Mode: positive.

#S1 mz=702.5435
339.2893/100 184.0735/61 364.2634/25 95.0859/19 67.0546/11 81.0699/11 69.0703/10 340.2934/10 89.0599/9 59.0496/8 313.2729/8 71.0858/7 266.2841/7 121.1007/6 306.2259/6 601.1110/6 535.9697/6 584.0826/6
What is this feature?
The ion is C39H77NO7P+. Class: Glycerophospholipids. tR 7.5 min.
Peak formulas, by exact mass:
  59.0496 C3H7O+
  67.0546 C5H7+
  69.0703 C5H9+
  71.0858 C5H11+
  81.0699 C6H9+
  95.0859 C7H11+
  121.1007 C9H13+
  184.0735 C5H15NO4P+
  266.2841 C18H36N+
  313.2729 C19H37O3+
  339.2893 C21H39O3+
  364.2634 C25H34NO+

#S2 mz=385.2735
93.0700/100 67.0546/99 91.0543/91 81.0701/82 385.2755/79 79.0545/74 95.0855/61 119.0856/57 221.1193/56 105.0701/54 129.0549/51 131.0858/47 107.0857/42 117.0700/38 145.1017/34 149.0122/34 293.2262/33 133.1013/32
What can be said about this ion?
The ion is C25H37O3+. tR 7.2 min.
Peak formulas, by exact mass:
  67.0546 C5H7+
  79.0545 C6H7+
  81.0701 C6H9+
  91.0543 C7H7+
  93.0700 C7H9+
  95.0855 C7H11+
  105.0701 C8H9+
  107.0857 C8H11+
  117.0700 C9H9+
  119.0856 C9H11+
  129.0549 C6H9O3+
  131.0858 C10H11+
  133.1013 C10H13+
  145.1017 C11H13+
  293.2262 C22H29+ loss of C3H8O3
  385.2755 precursor

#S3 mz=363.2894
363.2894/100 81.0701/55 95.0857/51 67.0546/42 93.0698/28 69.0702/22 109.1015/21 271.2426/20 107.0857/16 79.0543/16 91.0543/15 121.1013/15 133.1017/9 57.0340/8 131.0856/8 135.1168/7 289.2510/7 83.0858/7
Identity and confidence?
The ion is C23H39O3+. tR 7.6 min.
Peak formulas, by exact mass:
  57.0340 C3H5O+
  67.0546 C5H7+
  69.0702 C5H9+
  79.0543 C6H7+
  81.0701 C6H9+
  83.0858 C6H11+
  91.0543 C7H7+
  93.0698 C7H9+
  95.0857 C7H11+
  107.0857 C8H11+
  109.1015 C8H13+
  121.1013 C9H13+
  131.0856 C10H11+
  133.1017 C10H13+
  135.1168 C10H15+
  271.2426 C20H31+ loss of C3H8O3
  363.2894 precursor

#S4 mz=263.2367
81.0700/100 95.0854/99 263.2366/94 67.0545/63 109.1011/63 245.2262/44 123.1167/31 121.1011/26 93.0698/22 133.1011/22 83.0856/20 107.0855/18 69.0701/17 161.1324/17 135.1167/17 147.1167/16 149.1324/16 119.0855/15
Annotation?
The ion is C18H31O+. Class: Fatty Acyls. tR 7.3 min.
Peak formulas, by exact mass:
  67.0545 C5H7+ loss of C13H24O
  69.0701 C5H9+ loss of C13H22O
  81.0700 C6H9+ loss of C12H22O
  83.0856 C6H11+ loss of C12H20O
  93.0698 C7H9+ loss of C11H22O
  95.0854 C7H11+ loss of C11H20O
  107.0855 C8H11+ loss of C10H20O
  109.1011 C8H13+ loss of C10H18O
  119.0855 C9H11+ loss of C9H20O
  121.1011 C9H13+ loss of C9H18O
  123.1167 C9H15+ loss of C9H16O
  133.1011 C10H13+ loss of C8H18O
  135.1167 C10H15+ loss of C8H16O
  147.1167 C11H15+ loss of C7H16O
  149.1324 C11H17+ loss of C7H14O
  161.1324 C12H17+ loss of C6H14O
  245.2262 C18H29+ loss of H2O
  263.2366 precursor

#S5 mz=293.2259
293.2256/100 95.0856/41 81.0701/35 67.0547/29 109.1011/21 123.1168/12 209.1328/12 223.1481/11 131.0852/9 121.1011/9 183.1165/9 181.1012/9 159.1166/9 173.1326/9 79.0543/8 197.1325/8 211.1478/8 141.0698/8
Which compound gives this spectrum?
The ion is C22H29+. tR 7.2 min.
Candidates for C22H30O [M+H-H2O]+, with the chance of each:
  0.11 Desogestrel, C#CC1(O)CCC2C3CCC4=CCCCC4C3C(=C)CC21CC
  0.89 something else
Peak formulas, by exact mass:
  67.0547 C5H7+
  79.0543 C6H7+
  81.0701 C6H9+
  95.0856 C7H11+ loss of C15H18
  109.1011 C8H13+ loss of C14H16
  121.1011 C9H13+ loss of C13H16
  123.1168 C9H15+ loss of C13H14
  131.0852 C10H11+ loss of C12H18
  141.0698 C11H9+ loss of C11H20
  159.1166 C12H15+ loss of C10H14
  173.1326 C13H17+ loss of C9H12
  181.1012 C14H13+ loss of C8H16
  183.1165 C14H15+ loss of C8H14
  197.1325 C15H17+ loss of C7H12
  209.1328 C16H17+ loss of C6H12
  211.1478 C16H19+ loss of C6H10
  223.1481 C17H19+ loss of C5H10
  293.2256 precursor

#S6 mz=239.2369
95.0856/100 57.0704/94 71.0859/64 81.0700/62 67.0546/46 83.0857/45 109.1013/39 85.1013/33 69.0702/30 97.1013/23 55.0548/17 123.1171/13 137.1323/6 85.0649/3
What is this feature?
The ion is C16H31O+. Class: Fatty Acyls. tR 7.6 min.
Peak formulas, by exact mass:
  55.0548 C4H7+ loss of C12H24O
  57.0704 C4H9+ loss of C12H22O
  67.0546 C5H7+ loss of C11H24O
  69.0702 C5H9+ loss of C11H22O
  71.0859 C5H11+ loss of C11H20O
  81.0700 C6H9+ loss of C10H22O
  83.0857 C6H11+ loss of C10H20O
  85.1013 C6H13+ loss of C10H18O
  95.0856 C7H11+ loss of C9H20O
  97.1013 C7H13+ loss of C9H18O
  109.1013 C8H13+ loss of C8H18O
  123.1171 C9H15+ loss of C7H16O
  137.1323 C10H17+ loss of C6H14O

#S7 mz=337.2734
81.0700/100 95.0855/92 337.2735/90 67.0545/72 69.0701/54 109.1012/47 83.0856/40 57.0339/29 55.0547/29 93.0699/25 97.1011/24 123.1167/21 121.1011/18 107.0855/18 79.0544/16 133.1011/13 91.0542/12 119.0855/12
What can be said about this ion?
The ion is C21H37O3+. tR 7.3 min.
Peak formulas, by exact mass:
  55.0547 C4H7+
  57.0339 C3H5O+
  67.0545 C5H7+
  69.0701 C5H9+
  79.0544 C6H7+
  81.0700 C6H9+
  83.0856 C6H11+
  91.0542 C7H7+
  93.0699 C7H9+
  95.0855 C7H11+
  97.1011 C7H13+
  107.0855 C8H11+
  109.1012 C8H13+
  119.0855 C9H11+
  121.1011 C9H13+
  123.1167 C9H15+
  133.1011 C10H13+
  337.2735 precursor

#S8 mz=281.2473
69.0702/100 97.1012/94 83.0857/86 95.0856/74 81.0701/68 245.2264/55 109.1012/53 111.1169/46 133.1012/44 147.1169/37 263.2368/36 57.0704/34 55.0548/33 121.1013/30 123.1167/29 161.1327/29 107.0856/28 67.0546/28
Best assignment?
The ion is C18H33O2+. Class: Fatty Acyls. tR 7.3 min.
Peak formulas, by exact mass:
  55.0548 C4H7+
  57.0704 C4H9+
  67.0546 C5H7+
  69.0702 C5H9+
  81.0701 C6H9+
  83.0857 C6H11+ loss of C12H22O2
  95.0856 C7H11+ loss of C11H22O2
  97.1012 C7H13+ loss of C11H20O2
  107.0856 C8H11+ loss of C10H22O2
  109.1012 C8H13+ loss of C10H20O2
  111.1169 C8H15+ loss of C10H18O2
  121.1013 C9H13+ loss of C9H20O2
  123.1167 C9H15+ loss of C9H18O2
  133.1012 C10H13+ loss of C8H20O2
  147.1169 C11H15+ loss of C7H18O2
  245.2264 C18H29+ loss of 2 H2O
  263.2368 C18H31O+ loss of H2O

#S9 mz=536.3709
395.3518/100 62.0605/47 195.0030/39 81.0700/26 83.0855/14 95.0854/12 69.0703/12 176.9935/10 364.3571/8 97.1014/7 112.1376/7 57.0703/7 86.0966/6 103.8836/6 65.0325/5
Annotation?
Fragments are those of a lysophosphatidylethanolamine. Mass fits LPE 22:1, C27H54NO7P, as [M+H]+. tR 7.5 min.
Peak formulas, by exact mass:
  57.0703 C4H9+
  62.0605 C2H8NO+
  69.0703 C5H9+
  81.0700 C6H9+
  83.0855 C6H11+
  95.0854 C7H11+
  97.1014 C7H13+
  364.3571 C24H46NO+ loss of C3H9O6P
  395.3518 C25H47O3+ loss of C2H8NO4P

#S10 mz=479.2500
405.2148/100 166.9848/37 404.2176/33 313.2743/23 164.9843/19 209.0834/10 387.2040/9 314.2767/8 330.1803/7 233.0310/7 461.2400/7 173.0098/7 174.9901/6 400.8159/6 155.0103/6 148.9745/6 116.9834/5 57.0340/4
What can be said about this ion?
Not annotated. tR 7.6 min.

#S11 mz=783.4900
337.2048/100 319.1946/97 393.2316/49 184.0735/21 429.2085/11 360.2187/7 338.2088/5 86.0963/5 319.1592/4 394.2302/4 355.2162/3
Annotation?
No annotation. tR 7.4 min.

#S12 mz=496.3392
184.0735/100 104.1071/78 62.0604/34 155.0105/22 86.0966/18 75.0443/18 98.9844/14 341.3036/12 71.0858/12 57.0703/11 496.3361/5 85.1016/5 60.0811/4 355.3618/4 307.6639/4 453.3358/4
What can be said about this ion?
[M+H]+ of LPC 16:0, C24H50NO7P (rule-based lipid annotation). tR 7.6 min.
Peak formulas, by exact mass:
  57.0703 C4H9+
  62.0604 C2H8NO+
  71.0858 C5H11+
  75.0443 C3H7O2+
  85.1016 C6H13+
  86.0966 C5H12N+
  98.9844 H4O4P+
  104.1071 C5H14NO+
  155.0105 C3H8O5P+
  184.0735 C5H15NO4P+
  496.3361 precursor

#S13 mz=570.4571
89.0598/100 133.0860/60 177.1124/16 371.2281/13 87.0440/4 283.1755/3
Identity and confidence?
Ion C29H64NO9+, likely [M+NH4]+ of C29H60O9; structure open. tR 7.3 min.
Candidates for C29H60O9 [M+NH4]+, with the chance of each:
  0.26 CCCCCCCCCCCC(C)OCCOCCOCCOCCOCCOCCOCCOCCO
  0.14 CCCCCCCCCCCCCOCCOCCOCCOCCOCCOCCOCCOCCO
  0.04 CCCCCCCCCCC(CC)OCCOCCOCCOCCOCCOCCOCCOCCO (in silico)
  0.03 CCCCCCC(CCCCCC)OCCOCCOCCOCCOCCOCCOCCOCCO (in silico)
  0.53 something else
Peak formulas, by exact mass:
  89.0598 C4H9O2+
  133.0860 C6H13O3+
  177.1124 C8H17O4+
  371.2281 C16H35O9+ loss of C13H29N

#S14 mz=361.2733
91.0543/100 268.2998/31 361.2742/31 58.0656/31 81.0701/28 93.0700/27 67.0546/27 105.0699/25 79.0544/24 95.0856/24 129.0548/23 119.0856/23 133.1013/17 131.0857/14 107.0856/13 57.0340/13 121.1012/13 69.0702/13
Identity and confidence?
The ion is C23H37O3+. tR 7.3 min.
Peak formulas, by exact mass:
  57.0340 C3H5O+
  67.0546 C5H7+
  69.0702 C5H9+
  79.0544 C6H7+
  81.0701 C6H9+
  91.0543 C7H7+
  93.0700 C7H9+
  95.0856 C7H11+
  105.0699 C8H9+
  107.0856 C8H11+
  119.0856 C9H11+
  121.1012 C9H13+
  129.0548 C6H9O3+
  131.0857 C10H11+
  133.1013 C10H13+
  361.2742 precursor

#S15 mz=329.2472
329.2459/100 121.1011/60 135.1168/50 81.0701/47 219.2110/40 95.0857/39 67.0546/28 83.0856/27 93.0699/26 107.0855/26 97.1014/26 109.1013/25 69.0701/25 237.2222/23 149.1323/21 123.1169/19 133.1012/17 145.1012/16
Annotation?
The ion is C22H33O2+. tR 7.2 min.
Peak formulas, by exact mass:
  67.0546 C5H7+
  69.0701 C5H9+
  81.0701 C6H9+
  83.0856 C6H11+
  93.0699 C7H9+
  95.0857 C7H11+
  97.1014 C7H13+
  107.0855 C8H11+
  109.1013 C8H13+
  121.1011 C9H13+
  123.1169 C9H15+
  133.1012 C10H13+ loss of C12H20O2
  135.1168 C10H15+ loss of C12H18O2
  145.1012 C11H13+ loss of C11H20O2
  149.1323 C11H17+ loss of C11H16O2
  219.2110 C16H27+ loss of C6H6O2
  237.2222 C16H29O+ loss of C6H4O
  329.2459 precursor

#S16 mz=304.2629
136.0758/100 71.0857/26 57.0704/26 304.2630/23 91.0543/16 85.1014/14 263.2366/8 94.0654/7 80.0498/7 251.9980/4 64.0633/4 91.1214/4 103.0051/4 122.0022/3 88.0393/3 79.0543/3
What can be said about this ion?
The ion is C20H34NO+. tR 7.6 min.
Peak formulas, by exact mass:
  57.0704 C4H9+
  71.0857 C5H11+
  80.0498 C5H6N+
  85.1014 C6H13+
  91.0543 C7H7+
  94.0654 C6H8N+
  136.0758 C8H10NO+ loss of C12H24
  263.2366 C18H31O+ loss of C2H3N
  304.2630 precursor

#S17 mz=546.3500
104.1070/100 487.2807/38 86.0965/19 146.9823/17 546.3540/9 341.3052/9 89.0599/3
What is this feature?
Lipid LPC 18:0 (C26H54NO7P, [M+Na]+), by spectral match. Compound class: lysophosphatidylcholine. tR 7.2 min.
Peak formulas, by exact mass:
  86.0965 C5H12N+
  104.1070 C5H14NO+
  146.9823 C2H5NaO4P+
  341.3052 C21H41O3+
  487.2807 C23H45NaO7P+ loss of C3H9N
  546.3540 precursor

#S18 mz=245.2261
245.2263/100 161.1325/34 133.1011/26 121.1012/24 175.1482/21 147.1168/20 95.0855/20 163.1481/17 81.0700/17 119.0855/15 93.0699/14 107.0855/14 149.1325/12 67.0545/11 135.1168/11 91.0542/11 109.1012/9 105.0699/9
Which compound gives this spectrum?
The ion is C18H29+. tR 7.3 min.
Peak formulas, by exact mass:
  67.0545 C5H7+ loss of C13H22
  81.0700 C6H9+ loss of C12H20
  91.0542 C7H7+ loss of C11H22
  93.0699 C7H9+ loss of C11H20
  95.0855 C7H11+ loss of C11H18
  105.0699 C8H9+ loss of C10H20
  107.0855 C8H11+ loss of C10H18
  109.1012 C8H13+ loss of C10H16
  119.0855 C9H11+ loss of C9H18
  121.1012 C9H13+ loss of C9H16
  133.1011 C10H13+ loss of C8H16
  135.1168 C10H15+ loss of C8H14
  147.1168 C11H15+ loss of C7H14
  149.1325 C11H17+ loss of C7H12
  161.1325 C12H17+ loss of C6H12
  163.1481 C12H19+ loss of C6H10
  175.1482 C13H19+ loss of C5H10
  245.2263 precursor

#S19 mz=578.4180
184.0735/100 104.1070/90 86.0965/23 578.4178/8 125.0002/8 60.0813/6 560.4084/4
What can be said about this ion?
Level 3: LPC 22:1 | C30H60NO7P | [M+H]+. tR 7.6 min.
Peak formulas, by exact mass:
  60.0813 C3H10N+
  86.0965 C5H12N+
  104.1070 C5H14NO+
  125.0002 C2H6O4P+
  184.0735 C5H15NO4P+
  560.4084 C30H59NO6P+ loss of H2O
  578.4178 precursor

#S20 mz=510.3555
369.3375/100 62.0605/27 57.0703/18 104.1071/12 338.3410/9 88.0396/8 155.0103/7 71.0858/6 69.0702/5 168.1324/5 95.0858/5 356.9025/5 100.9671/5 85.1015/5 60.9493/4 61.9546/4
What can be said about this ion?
Lipid: LPE 20:0 (C25H52NO7P, [M+H]+). tR 7.4 min.
Peak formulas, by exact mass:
  57.0703 C4H9+
  62.0605 C2H8NO+
  69.0702 C5H9+
  71.0858 C5H11+
  85.1015 C6H13+
  88.0396 C3H6NO2+
  95.0858 C7H11+
  155.0103 C3H8O5P+
  338.3410 C22H44NO+ loss of C3H9O6P
  369.3375 C23H45O3+ loss of C2H8NO4P

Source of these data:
Species: Mus musculus
Instrument: Q Exactive
Sample metadata: material: ileum; extract: methanol-water (1:1); method: reverse phase C18, positive ESI, Q Exactive
Study: ABX 3D Mouse Plates 1-16
Tags: 3DMouse
MassIVE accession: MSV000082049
